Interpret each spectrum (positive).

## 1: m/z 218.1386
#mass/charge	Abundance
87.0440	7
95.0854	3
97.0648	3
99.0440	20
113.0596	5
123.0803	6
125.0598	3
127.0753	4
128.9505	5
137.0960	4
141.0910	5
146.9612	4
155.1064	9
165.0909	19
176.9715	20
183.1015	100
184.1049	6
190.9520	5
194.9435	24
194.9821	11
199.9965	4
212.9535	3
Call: Ion C10H20NO4+, likely [M+NH4]+ of C10H16O4; structure open. Observed at 58 s.
Peak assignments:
87.0440 = C4H7O2+
99.0440 = C5H7O2+
113.0596 = C6H9O2+
123.0803 = C8H11O+
127.0753 = C7H11O2+
137.0960 = C9H13O+
141.0910 = C8H13O2+
155.1064 = C9H15O2+
165.0909 = C10H13O2+
183.1015 = C10H15O3+

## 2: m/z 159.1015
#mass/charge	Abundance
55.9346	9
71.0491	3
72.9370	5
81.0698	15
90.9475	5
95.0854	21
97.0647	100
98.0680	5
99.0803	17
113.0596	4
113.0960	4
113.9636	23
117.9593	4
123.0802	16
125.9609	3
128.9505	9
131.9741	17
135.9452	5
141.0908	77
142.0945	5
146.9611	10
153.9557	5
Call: Ion C8H15O3+, likely [M+H]+ of C8H14O3; structure open. Observed at 61 s.
Peak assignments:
81.0698 = C6H9+
95.0854 = C7H11+
97.0647 = C6H9O+
99.0803 = C6H11O+
113.0960 = C7H13O+
123.0802 = C8H11O+
141.0908 = C8H13O2+

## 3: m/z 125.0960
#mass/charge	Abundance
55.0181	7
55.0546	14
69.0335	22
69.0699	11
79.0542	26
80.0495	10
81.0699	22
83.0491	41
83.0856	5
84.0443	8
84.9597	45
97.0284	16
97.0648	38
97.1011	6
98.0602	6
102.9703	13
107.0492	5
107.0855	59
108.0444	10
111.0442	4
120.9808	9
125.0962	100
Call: The ion is C8H13O+. Observed at 62 s.
Peak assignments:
55.0181 = C3H3O+
55.0546 = C4H7+
69.0335 = C4H5O+
69.0699 = C5H9+
79.0542 = C6H7+
81.0699 = C6H9+
83.0491 = C5H7O+
83.0856 = C6H11+
97.0648 = C6H9O+
97.1011 = C7H13+
107.0855 = C8H11+
125.0962 = C8H13O+ (precursor)

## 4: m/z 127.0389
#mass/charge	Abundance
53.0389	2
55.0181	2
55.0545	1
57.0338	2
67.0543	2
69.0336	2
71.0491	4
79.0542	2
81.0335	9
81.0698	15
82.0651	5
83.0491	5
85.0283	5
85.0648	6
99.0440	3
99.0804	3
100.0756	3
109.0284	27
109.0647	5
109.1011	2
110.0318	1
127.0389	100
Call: The ion is C6H7O3+. Observed at 63 s.
Peak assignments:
53.0389 = C4H5+
55.0181 = C3H3O+
55.0545 = C4H7+
57.0338 = C3H5O+
69.0336 = C4H5O+
71.0491 = C4H7O+
81.0335 = C5H5O+
83.0491 = C5H7O+
85.0283 = C4H5O2+
99.0440 = C5H7O2+
109.0284 = C6H5O2+
127.0389 = C6H7O3+ (precursor)

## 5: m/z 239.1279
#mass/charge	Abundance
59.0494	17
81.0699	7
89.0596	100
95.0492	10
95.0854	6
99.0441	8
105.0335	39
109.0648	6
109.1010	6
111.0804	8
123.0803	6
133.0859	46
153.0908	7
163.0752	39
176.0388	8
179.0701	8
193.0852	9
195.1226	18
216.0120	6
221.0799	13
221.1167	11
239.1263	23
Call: Best ion formula, uncertain: C13H19O4+. Observed at 64 s.
Peak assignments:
59.0494 = C3H7O+
81.0699 = C6H9+
89.0596 = C4H9O2+
95.0492 = C6H7O+
95.0854 = C7H11+
99.0441 = C5H7O2+
105.0335 = C7H5O+
109.0648 = C7H9O+
109.1010 = C8H13+
111.0804 = C7H11O+
123.0803 = C8H11O+
133.0859 = C6H13O3+
153.0908 = C9H13O2+
163.0752 = C10H11O2+
179.0701 = C10H11O3+
193.0852 = C11H13O3+
221.1167 = C13H17O3+
239.1263 = C13H19O4+ (precursor)

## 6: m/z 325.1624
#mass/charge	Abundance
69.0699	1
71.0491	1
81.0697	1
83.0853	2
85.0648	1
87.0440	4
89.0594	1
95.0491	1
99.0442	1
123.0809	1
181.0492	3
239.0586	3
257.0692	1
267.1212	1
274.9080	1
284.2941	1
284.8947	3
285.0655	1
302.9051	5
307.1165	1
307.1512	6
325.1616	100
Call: Ion C15H26NaO6+, likely [M+Na]+ of C15H26O6; structure open. Observed at 65 s.
Peak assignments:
69.0699 = C5H9+
71.0491 = C4H7O+
81.0697 = C6H9+
83.0853 = C6H11+
85.0648 = C5H9O+
87.0440 = C4H7O2+
89.0594 = C4H9O2+
95.0491 = C6H7O+
99.0442 = C5H7O2+
123.0809 = C8H11O+
307.1512 = C15H24NaO5+
325.1616 = C15H26NaO6+ (precursor)

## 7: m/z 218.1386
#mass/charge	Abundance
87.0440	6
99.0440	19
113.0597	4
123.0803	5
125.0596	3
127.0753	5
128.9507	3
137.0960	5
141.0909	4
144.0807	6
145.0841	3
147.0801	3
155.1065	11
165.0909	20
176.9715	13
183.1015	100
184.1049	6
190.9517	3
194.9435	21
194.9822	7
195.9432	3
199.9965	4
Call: Ion C10H20NO4+, likely [M+NH4]+ of C10H16O4; structure open. Observed at 69 s.
Peak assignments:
87.0440 = C4H7O2+
99.0440 = C5H7O2+
113.0597 = C6H9O2+
123.0803 = C8H11O+
127.0753 = C7H11O2+
137.0960 = C9H13O+
155.1065 = C9H15O2+
165.0909 = C10H13O2+
183.1015 = C10H15O3+

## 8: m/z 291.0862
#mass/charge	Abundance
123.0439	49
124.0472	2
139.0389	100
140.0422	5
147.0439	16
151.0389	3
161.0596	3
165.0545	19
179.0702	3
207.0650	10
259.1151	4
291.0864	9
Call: Putatively epicatechin (C15H14O6, [M+H]+): Oc1cc(O)c2c(c1)OC(c1ccc(O)c(O)c1)C(O)C2 The isomer 3`,4,4`,5,7-Pentahydroxyflavan (Oc1cc(O)c2c(c1)OC(c1ccc(O)c(O)c1)CC2O) fits about as well. Observed at 72 s.
Peak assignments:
123.0439 = C7H7O2+
139.0389 = C7H7O3+
147.0439 = C9H7O2+
151.0389 = C8H7O3+
161.0596 = C10H9O2+
165.0545 = C9H9O3+
179.0702 = C10H11O3+
207.0650 = C11H11O4+
291.0864 = C15H15O6+ (precursor)

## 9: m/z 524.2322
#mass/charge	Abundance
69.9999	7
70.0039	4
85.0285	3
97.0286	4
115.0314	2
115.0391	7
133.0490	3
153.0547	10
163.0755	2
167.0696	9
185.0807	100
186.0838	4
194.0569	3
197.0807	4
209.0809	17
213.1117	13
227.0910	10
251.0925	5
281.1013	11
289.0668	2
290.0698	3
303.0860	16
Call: Ion C22H38NO13+, likely [M+NH4]+ of C22H34O13; structure open. Observed at 73 s.
Peak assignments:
97.0286 = C5H5O2+
115.0391 = C5H7O3+
153.0547 = C8H9O3+
167.0696 = C9H11O3+
185.0807 = C9H13O4+
197.0807 = C10H13O4+
209.0809 = C11H13O4+
213.1117 = C11H17O4+
227.0910 = C11H15O5+
281.1013 = C14H17O6+

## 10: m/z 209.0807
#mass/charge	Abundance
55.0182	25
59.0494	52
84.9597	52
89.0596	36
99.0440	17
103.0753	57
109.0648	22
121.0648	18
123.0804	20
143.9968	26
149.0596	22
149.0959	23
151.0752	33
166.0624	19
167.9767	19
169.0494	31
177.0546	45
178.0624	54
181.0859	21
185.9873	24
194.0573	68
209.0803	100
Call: The ion is C11H13O4+. Observed at 73 s.
Peak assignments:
55.0182 = C3H3O+
59.0494 = C3H7O+
89.0596 = C4H9O2+
99.0440 = C5H7O2+
109.0648 = C7H9O+
121.0648 = C8H9O+
123.0804 = C8H11O+
149.0596 = C9H9O2+
151.0752 = C9H11O2+
166.0624 = C9H10O3+•
169.0494 = C8H9O4+
177.0546 = C10H9O3+
178.0624 = C10H10O3+•
181.0859 = C10H13O3+
194.0573 = C10H10O4+•
209.0803 = C11H13O4+ (precursor)

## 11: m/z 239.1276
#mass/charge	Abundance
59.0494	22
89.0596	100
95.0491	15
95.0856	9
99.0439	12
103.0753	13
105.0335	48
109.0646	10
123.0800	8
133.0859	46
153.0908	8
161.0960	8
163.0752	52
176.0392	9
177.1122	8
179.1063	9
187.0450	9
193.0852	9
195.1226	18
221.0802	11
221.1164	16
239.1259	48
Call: Ion C13H19O4+, likely [M+H]+ of C13H18O4; structure open. Observed at 78 s.
Peak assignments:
59.0494 = C3H7O+
89.0596 = C4H9O2+
95.0491 = C6H7O+
95.0856 = C7H11+
99.0439 = C5H7O2+
103.0753 = C5H11O2+
105.0335 = C7H5O+
109.0646 = C7H9O+
123.0800 = C8H11O+
133.0859 = C6H13O3+
153.0908 = C9H13O2+
161.0960 = C11H13O+
163.0752 = C10H11O2+
179.1063 = C11H15O2+
193.0852 = C11H13O3+
221.1164 = C13H17O3+
239.1259 = C13H19O4+ (precursor)

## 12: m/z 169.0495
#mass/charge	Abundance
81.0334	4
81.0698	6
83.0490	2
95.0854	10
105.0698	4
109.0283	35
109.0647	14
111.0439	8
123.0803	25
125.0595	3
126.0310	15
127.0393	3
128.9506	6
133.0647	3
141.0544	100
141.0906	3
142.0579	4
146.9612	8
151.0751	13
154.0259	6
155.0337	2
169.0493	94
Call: The ion is C8H9O4+. Observed at 78 s.
Peak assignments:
81.0334 = C5H5O+
81.0698 = C6H9+
109.0283 = C6H5O2+
111.0439 = C6H7O2+
126.0310 = C6H6O3+•
141.0544 = C7H9O3+
169.0493 = C8H9O4+ (precursor)

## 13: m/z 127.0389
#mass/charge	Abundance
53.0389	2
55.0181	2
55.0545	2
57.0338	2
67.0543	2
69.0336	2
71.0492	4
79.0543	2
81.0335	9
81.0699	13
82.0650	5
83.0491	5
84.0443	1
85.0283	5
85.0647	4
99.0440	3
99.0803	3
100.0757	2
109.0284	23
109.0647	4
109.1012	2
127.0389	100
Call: The ion is C6H7O3+. Observed at 87 s.
Peak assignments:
53.0389 = C4H5+
55.0181 = C3H3O+
55.0545 = C4H7+
57.0338 = C3H5O+
69.0336 = C4H5O+
71.0492 = C4H7O+
81.0335 = C5H5O+
83.0491 = C5H7O+
85.0283 = C4H5O2+
99.0440 = C5H7O2+
109.0284 = C6H5O2+
127.0389 = C6H7O3+ (precursor)

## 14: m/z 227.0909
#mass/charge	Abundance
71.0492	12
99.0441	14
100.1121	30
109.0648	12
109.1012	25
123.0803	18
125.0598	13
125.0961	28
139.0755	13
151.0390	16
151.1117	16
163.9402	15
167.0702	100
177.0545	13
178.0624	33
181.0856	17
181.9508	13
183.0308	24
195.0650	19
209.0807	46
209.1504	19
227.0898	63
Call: Best ion formula, uncertain: C11H15O5+. Observed at 88 s.
Peak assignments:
71.0492 = C4H7O+
99.0441 = C5H7O2+
109.0648 = C7H9O+
109.1012 = C8H13+
123.0803 = C8H11O+
125.0598 = C7H9O2+
125.0961 = C8H13O+
139.0755 = C8H11O2+
151.0390 = C8H7O3+
167.0702 = C9H11O3+
177.0545 = C10H9O3+
178.0624 = C10H10O3+•
181.0856 = C10H13O3+
195.0650 = C10H11O4+
209.0807 = C11H13O4+
227.0898 = C11H15O5+ (precursor)

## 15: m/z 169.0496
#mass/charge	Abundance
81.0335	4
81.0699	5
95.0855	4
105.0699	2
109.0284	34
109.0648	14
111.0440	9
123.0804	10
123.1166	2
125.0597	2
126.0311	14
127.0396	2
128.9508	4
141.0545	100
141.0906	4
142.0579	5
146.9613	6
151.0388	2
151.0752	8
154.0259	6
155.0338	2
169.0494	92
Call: The ion is C8H9O4+. Observed at 89 s.
Peak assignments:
81.0335 = C5H5O+
81.0699 = C6H9+
109.0284 = C6H5O2+
111.0440 = C6H7O2+
126.0311 = C6H6O3+•
141.0545 = C7H9O3+
169.0494 = C8H9O4+ (precursor)

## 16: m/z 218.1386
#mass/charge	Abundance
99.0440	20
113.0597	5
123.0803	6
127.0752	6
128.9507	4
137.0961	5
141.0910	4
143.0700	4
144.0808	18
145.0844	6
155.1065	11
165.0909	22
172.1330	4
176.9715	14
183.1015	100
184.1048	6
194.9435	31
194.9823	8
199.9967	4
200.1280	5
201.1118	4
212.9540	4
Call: Ion C10H20NO4+, likely [M+NH4]+ of C10H16O4; structure open. Observed at 90 s.
Peak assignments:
99.0440 = C5H7O2+
113.0597 = C6H9O2+
123.0803 = C8H11O+
127.0752 = C7H11O2+
137.0961 = C9H13O+
141.0910 = C8H13O2+
143.0700 = C7H11O3+
155.1065 = C9H15O2+
165.0909 = C10H13O2+
183.1015 = C10H15O3+
200.1280 = C10H18NO3+

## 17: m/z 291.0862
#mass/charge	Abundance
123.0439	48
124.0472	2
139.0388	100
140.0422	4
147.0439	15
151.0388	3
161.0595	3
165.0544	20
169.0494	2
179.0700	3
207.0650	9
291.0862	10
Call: [M+H]+, C15H14O6, c1c(C2Oc3cc(O)cc(O)c3CC2O)ccc(O)c1O, epicatechin [level 2] Ambiguous: 3`,4,4`,5,7-Pentahydroxyflavan (Oc1cc(O)c2c(c1)OC(c1ccc(O)c(O)c1)CC2O) fits too. Observed at 93 s.
Peak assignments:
123.0439 = C7H7O2+
139.0388 = C7H7O3+
147.0439 = C9H7O2+
151.0388 = C8H7O3+
161.0595 = C10H9O2+
165.0544 = C9H9O3+
169.0494 = C8H9O4+
179.0700 = C10H11O3+
207.0650 = C11H11O4+
291.0862 = C15H15O6+ (precursor)

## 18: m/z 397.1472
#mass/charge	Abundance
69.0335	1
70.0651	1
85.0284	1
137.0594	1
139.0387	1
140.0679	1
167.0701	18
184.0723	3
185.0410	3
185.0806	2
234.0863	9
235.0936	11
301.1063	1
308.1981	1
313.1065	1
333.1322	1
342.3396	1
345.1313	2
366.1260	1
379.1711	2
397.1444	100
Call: Ion C17H26NaO9+, likely [M+Na]+ of C17H26O9; structure open. Observed at 95 s.
Possible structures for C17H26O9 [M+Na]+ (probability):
Dihydrosyringin, COc1cc(CCCO)cc(OC)c1OC1OC(CO)C(O)C(O)C1O, p=0.23
not listed, p=0.77
Peak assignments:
85.0284 = C4H5O2+
167.0701 = C9H11O3+
184.0723 = C9H12O4+•
185.0410 = C6H10NaO5+
185.0806 = C9H13O4+
234.0863 = C11H15NaO4+•
235.0936 = C11H16NaO4+
397.1444 = C17H26NaO9+ (precursor)

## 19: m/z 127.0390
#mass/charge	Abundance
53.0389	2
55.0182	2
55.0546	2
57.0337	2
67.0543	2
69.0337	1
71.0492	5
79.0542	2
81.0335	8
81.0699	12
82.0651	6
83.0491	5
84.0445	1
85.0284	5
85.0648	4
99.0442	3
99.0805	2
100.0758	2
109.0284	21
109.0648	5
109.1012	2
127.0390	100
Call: The ion is C6H7O3+. Observed at 98 s.
Peak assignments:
53.0389 = C4H5+
55.0182 = C3H3O+
55.0546 = C4H7+
57.0337 = C3H5O+
69.0337 = C4H5O+
71.0492 = C4H7O+
81.0335 = C5H5O+
83.0491 = C5H7O+
85.0284 = C4H5O2+
99.0442 = C5H7O2+
109.0284 = C6H5O2+
127.0390 = C6H7O3+ (precursor)

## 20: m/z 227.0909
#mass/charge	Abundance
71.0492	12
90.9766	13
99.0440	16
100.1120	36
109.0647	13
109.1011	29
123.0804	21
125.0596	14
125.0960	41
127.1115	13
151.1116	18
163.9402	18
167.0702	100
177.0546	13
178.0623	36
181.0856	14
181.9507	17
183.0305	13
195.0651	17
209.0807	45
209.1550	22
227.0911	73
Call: Ion C11H15O5+, likely [M+H]+ of C11H14O5; structure open. Observed at 99 s.
Peak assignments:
71.0492 = C4H7O+
99.0440 = C5H7O2+
109.0647 = C7H9O+
109.1011 = C8H13+
123.0804 = C8H11O+
125.0596 = C7H9O2+
125.0960 = C8H13O+
127.1115 = C8H15O+
167.0702 = C9H11O3+
177.0546 = C10H9O3+
178.0623 = C10H10O3+•
181.0856 = C10H13O3+
195.0651 = C10H11O4+
209.0807 = C11H13O4+
227.0911 = C11H15O5+ (precursor)

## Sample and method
Source given for the study: built environment
Mass spectrometer: Q Exactive
Preparation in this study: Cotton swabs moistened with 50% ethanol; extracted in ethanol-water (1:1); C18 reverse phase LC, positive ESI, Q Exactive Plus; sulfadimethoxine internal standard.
Run details: extract: 50% ethanol; method: C18 positive ESI Q Exactive Plus; setting: research building; surface location: couch_Rarmrest; material: leather surface swab
Dataset: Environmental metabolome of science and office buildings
